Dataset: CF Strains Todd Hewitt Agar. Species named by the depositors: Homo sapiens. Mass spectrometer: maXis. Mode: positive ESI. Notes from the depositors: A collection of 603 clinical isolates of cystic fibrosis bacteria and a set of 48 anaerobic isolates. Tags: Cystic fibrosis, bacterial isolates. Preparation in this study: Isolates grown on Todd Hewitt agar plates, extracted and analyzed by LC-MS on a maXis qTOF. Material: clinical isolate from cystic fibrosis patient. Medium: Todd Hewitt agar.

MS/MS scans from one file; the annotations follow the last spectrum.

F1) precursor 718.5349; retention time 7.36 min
Other peaks, <25% at m/z 139.117, 205.135, 220.961, 237.218, 251.045 [C12H12O4P+], 328.157, 422.303 [C21H45NO5P+], 525.227, 577.627.
Main peaks, >25% at m/z 265.254 [C18H33O+], 551.250, 575.496, 577.520 [C37H69O4+], 578.524.
F2) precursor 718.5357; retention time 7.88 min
Other peaks, <25% at m/z 121.106, 149.098, 265.250 [C18H33O+], 379.169, 507.501, 575.308, 576.510 [C33H71NO4P+], 579.522, 627.287, 631.895, 715.411.
Main peaks, >25% at m/z 575.502 [C37H67O4+], 577.516 [C37H69O4+], 578.516.
F3) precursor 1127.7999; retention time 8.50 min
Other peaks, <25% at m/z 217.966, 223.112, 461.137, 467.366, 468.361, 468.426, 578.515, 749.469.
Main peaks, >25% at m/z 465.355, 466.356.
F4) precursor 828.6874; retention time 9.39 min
Other peaks, <25% at m/z 135.086, 165.113 [C7H17O4+], 166.100, 312.314, 325.775, 359.191, 505.753, 523.484, 615.578, 763.511.
Main peaks, >25% at m/z 184.074, 685.430, 824.568, 828.689 [precursor].
F5) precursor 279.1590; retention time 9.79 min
Other peaks, <25% at m/z 66.887, 85.037, 91.052, 121.027 [C7H5O2+], 122.029, 133.058, 149.048, 149.077, 178.078, 190.077, 204.098, 205.090, 218.148.
Main peaks, >25% at m/z 149.023 [C8H5O3+].
F6) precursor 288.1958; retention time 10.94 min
Other peaks, <25% at m/z 103.055 [C8H7+], 130.066 [C9H8N+], 146.058, 147.073, 159.069, 176.065, 187.057, 189.079, 192.066, 286.178.
Main peaks, >25% at m/z 175.063, 186.054, 188.071 [C11H10NO2+], 288.195 [precursor].
F7) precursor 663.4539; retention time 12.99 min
Other peaks, <25% at m/z 211.069, 226.952, 440.209, 495.339, 497.277 [C30H42O4P+], 608.393, 609.391, 663.456 [precursor].
Main peaks, >25% at m/z 439.205 [C26H32O4P+], 495.266 [C30H40O4P+], 496.267, 551.329 [C34H48O4P+], 552.331, 607.391 [C38H56O4P+ loss of C4H8].
F8) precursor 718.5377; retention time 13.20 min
Other peaks, <25% at m/z 164.008, 226.952, 239.241, 265.254, 310.928, 313.275, 379.917, 552.492, 575.498 [C37H67O4+], 579.526, 672.464, 715.523.
Main peaks, >25% at m/z 577.520 [C37H69O4+], 578.520.

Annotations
F1 (718.5349): PE 34:1, C39H76NO8P, [M+H]+; phosphatidylethanolamine by its class-specific fragments. Only the total of carbons and double bonds is known.
F2 (718.5357): Fragments are those of a phosphatidylethanolamine. Mass fits PE 34:1, C39H76NO8P, as [M+H]+.
F3 (1127.7999): No confident match or formula.
F4 (828.6874): Level 3: PC O-40:2 | C48H94NO7P | [M+H]+. Sum composition; the individual chains are not resolved.
F5 (279.1590): C16H23O4+; most likely C16H22O4 as [M+H]+. No structure assigned. Class: Benzene and substituted derivatives.
Ranked candidates for C16H22O4 [M+H]+: Dibutyl phthalate, CCCCOC(=O)c1ccccc1C(=O)OCCCC 0.30; none of these 0.70
F6 (288.1958): Ion formula C18H26NO2+; adduct and structure open. Class: Quinolines and derivatives.
F7 (663.4539): C42H63O4P, [M+H]+: Tris(2,4-di-tert-butylphenyl)phosphate or an isomer (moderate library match). CC(C)(C)c1ccc(OP(=O)(Oc2ccc(C(C)(C)C)cc2C(C)(C)C)Oc2ccc(C(C)(C)C)cc2C(C)(C)C)c(C(C)(C)C)c1. Class: Organic acids and derivatives > Organic phosphoric acids and derivatives.
F8 (718.5377): Lipid: PE 34:1 (C39H76NO8P, [M+H]+).
